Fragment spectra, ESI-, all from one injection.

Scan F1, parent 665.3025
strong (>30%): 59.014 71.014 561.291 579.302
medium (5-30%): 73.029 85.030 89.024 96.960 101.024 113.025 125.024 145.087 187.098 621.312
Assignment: Ion formula C30H49O16-; adduct and structure open. Estimated probability 0.95. Energy setting: 27.5.
Annotated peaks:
- 621.312 C29H49O14- (loss of CO2)
- 579.302 C27H47O13- (loss of C3H2O3)
- 561.291 C27H45O12- (loss of C3H4O4)
- 187.098 C9H15O4-
- 145.087 C7H13O3-
- 125.024 C6H5O3-
- 113.025 C5H5O3-
- 101.024 C4H5O3-
- 89.024 C3H5O3-
- 85.030 C4H5O2-
- 73.029 C3H5O2-
- 71.014 C3H3O2-
- 59.014 C2H3O2-

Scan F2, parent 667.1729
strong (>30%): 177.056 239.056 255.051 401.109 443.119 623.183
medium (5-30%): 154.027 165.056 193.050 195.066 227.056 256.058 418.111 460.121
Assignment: Best ion formula, uncertain: C26H35O20-. Estimated probability 0.63. Energy setting: 27.5.
Annotated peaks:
- 623.183 C25H35O18- (loss of CO2)
- 443.119 C19H23O12-
- 418.111 C17H22O12-•
- 401.109 C17H21O11-
- 255.051 C11H11O7-
- 239.056 C11H11O6-
- 227.056 C10H11O6-
- 195.066 C10H11O4-
- 193.050 C10H9O4-
- 177.056 C10H9O3-
- 165.056 C9H9O3-
- 154.027 C7H6O4-•

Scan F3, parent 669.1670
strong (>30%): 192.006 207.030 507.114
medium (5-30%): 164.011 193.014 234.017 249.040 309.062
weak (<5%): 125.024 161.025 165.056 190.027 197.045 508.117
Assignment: Ion C29H33O18-, likely [M-H]- of C29H34O18; structure open. Estimated probability 1.00. Energy setting: 27.5.
Annotated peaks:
- 507.114 C23H23O13- (loss of C6H10O5)
- 309.062 C14H13O8-
- 249.040 C12H9O6-
- 234.017 C11H6O6-•
- 207.030 C10H7O5-
- 193.014 C9H5O5-
- 125.024 C6H5O3-
Structure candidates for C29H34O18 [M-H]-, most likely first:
- COc1cc(C(=O)OCC2OC3c4c(cc(O)c(OC)c4O)C(=O)OC3C(O)C2O)cc(OC)c1OC1OC(CO)C(O)C(O)C1O (in silico) 0.19
- other 0.81

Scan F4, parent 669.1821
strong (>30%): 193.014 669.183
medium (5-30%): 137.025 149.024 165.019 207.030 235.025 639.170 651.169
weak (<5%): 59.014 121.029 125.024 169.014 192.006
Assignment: Best ion formula, uncertain: C33H33O15-. Estimated probability 0.83. Energy setting: 27.5.
Annotated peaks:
- 669.183 C33H33O15- (precursor)
- 639.170 C32H31O14- (loss of CH2O)
- 235.025 C11H7O6-
- 207.030 C10H7O5-
- 193.014 C9H5O5-
- 169.014 C7H5O5-
- 165.019 C8H5O4-
- 149.024 C8H5O3-
- 137.025 C7H5O3-
- 121.029 C7H5O2-

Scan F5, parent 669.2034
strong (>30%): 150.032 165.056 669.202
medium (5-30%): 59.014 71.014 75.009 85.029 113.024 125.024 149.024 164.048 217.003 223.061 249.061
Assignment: Ion C30H37O17-, likely [M-H]- of C30H38O17; structure open. Estimated probability 0.98. Energy setting: 27.5.
Annotated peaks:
- 669.202 C30H37O17- (precursor)
- 249.061 C9H13O8-
- 223.061 C11H11O5-
- 165.056 C9H9O3-
- 164.048 C9H8O3-•
- 150.032 C8H6O3-•
- 149.024 C8H5O3-
- 125.024 C6H5O3-
- 113.024 C5H5O3-
- 85.029 C4H5O2-
- 75.009 C2H3O3-
- 71.014 C3H3O2-
- 59.014 C2H3O2-

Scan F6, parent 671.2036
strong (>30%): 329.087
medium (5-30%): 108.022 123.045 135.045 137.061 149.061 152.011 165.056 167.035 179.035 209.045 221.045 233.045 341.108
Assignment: Precursor ion composition C26H39O20-; no structure assigned. Energy setting: 27.5.
Annotated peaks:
- 329.087 C14H17O9-
- 233.045 C12H9O5-
- 221.045 C11H9O5-
- 209.045 C10H9O5-
- 179.035 C9H7O4-
- 167.035 C8H7O4-
- 165.056 C9H9O3-
- 152.011 C7H4O4-•
- 149.061 C9H9O2-
- 137.061 C8H9O2-
- 135.045 C8H7O2-
- 123.045 C7H7O2-

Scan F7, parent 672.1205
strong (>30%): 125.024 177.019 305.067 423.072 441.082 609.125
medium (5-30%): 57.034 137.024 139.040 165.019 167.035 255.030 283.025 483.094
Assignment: Ion C30H26NO17-; neutral C30H27NO17, RDBE 18; structure open. Energy setting: 27.5.
Annotated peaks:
- 483.094 C24H19O11- (loss of C6H7NO6)
- 441.082 C22H17O10-
- 423.072 C22H15O9-
- 305.067 C15H13O7-
- 177.019 C9H5O4-
- 167.035 C8H7O4-
- 165.019 C8H5O4-
- 139.040 C7H7O3-
- 137.024 C7H5O3-
- 125.024 C6H5O3-
- 57.034 C3H5O-

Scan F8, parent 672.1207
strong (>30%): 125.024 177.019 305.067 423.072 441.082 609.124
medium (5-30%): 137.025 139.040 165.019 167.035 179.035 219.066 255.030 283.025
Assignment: Formula C30H27NO17 ([M-H]-), rings plus double bonds: 18. No structure assigned. Energy setting: 27.5.
Annotated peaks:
- 441.082 C22H17O10-
- 423.072 C22H15O9-
- 305.067 C15H13O7-
- 219.066 C12H11O4-
- 179.035 C9H7O4-
- 177.019 C9H5O4-
- 167.035 C8H7O4-
- 165.019 C8H5O4-
- 139.040 C7H7O3-
- 137.025 C7H5O3-
- 125.024 C6H5O3-

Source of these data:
Study organism: Ardisia japonica
Mass spectrometer: Q Exactive
Title: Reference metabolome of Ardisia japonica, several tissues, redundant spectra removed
